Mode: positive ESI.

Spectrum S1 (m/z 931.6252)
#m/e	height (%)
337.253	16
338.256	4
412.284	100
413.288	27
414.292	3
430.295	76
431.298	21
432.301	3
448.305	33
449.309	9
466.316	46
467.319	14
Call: Composition C52H87N2O12+; not identified further. Likely class: Steroids and steroid derivatives. It comes off at 4.8 min.

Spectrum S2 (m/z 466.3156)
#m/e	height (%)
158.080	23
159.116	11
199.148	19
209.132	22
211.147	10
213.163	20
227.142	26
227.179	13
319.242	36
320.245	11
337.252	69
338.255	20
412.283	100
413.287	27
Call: [M+H]+ of glycocholic acid (C26H43NO6); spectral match. CC(CCC(=O)NCC(=O)O)C1CCC2C3C(O)CC4CC(O)CCC4(C)C3CC(O)C12C. It comes off at 4.7 min.

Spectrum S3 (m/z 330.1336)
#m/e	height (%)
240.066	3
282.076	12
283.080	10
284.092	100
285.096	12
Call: Peaks explained: 284.092 C16H14NO4+, 282.076 C16H12NO4+. Likely formula C18H19NO5 ([M+H]+, ion C18H20NO5+). It comes off at 4.6 min.

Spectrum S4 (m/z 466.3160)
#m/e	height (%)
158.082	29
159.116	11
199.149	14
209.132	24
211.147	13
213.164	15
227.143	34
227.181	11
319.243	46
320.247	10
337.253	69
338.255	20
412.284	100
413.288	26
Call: Fragments: 412.284 C26H38NO3+, 337.253 C24H33O+, 319.243 C24H31+. [M+H]+ of C26H43NO6. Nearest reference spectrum glycocholic acid, CC(CCC(=O)NCC(=O)O)C1CCC2C3C(O)CC4CC(O)CCC4(C)C3CC(O)C12C; the fit is partial, so an isomer is as likely. It comes off at 4.6 min.

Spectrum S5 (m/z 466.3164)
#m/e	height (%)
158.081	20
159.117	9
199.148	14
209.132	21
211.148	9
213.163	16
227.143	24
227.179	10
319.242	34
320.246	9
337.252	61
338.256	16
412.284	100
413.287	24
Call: [M+H]+, C26H43NO6, CC(CCC(=O)NCC(=O)O)C1CCC2C3C(O)CC4CC(O)CCC4(C)C3CC(O)C12C, glycocholic acid [level 2] The isomer glycohyocholic acid (CC(CCC(=O)NCC(=O)O)C1CCC2C3C(O)C(O)C4CC(O)CCC4(C)C3CCC12C) fits about as well. It comes off at 4.8 min.

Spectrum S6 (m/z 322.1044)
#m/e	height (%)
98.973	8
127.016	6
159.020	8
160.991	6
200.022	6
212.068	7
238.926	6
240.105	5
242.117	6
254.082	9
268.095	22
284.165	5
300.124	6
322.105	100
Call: Likely formula C17H17NO4 ([M+Na]+, ion C17H17NNaO4+). This ion alone may not settle the call. It comes off at 5.1 min.

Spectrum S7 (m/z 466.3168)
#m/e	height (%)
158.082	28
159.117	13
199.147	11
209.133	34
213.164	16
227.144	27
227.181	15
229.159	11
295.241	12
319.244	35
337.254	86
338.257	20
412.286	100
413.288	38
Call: Assigned ions: 412.286 C26H38NO3+, 337.254 C24H33O+, 319.244 C24H31+. [M+H]+ of C26H43NO6. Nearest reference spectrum glycocholic acid, CC(CCC(=O)NCC(=O)O)C1CCC2C3C(O)CC4CC(O)CCC4(C)C3CC(O)C12C; the fit is partial, so an isomer is as likely. It comes off at 4.6 min.

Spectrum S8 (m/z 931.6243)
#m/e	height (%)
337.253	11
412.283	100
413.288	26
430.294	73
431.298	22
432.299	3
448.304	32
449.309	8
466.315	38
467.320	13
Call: Peaks explained: 430.294 C26H40NO4+, 412.283 C26H38NO3+. Composition C52H87N2O12+; not identified further. Likely class: Steroids and steroid derivatives. It comes off at 4.7 min.

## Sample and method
Mass spectrometer: impact
Preparation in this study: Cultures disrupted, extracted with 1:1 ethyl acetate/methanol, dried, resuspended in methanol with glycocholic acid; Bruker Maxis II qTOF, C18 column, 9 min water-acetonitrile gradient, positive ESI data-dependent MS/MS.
Setting: static 24-well plate, 37 C
Run type: medium control
Medium: SCFM1 artificial sputum medium
Time: 72 h
Dataset: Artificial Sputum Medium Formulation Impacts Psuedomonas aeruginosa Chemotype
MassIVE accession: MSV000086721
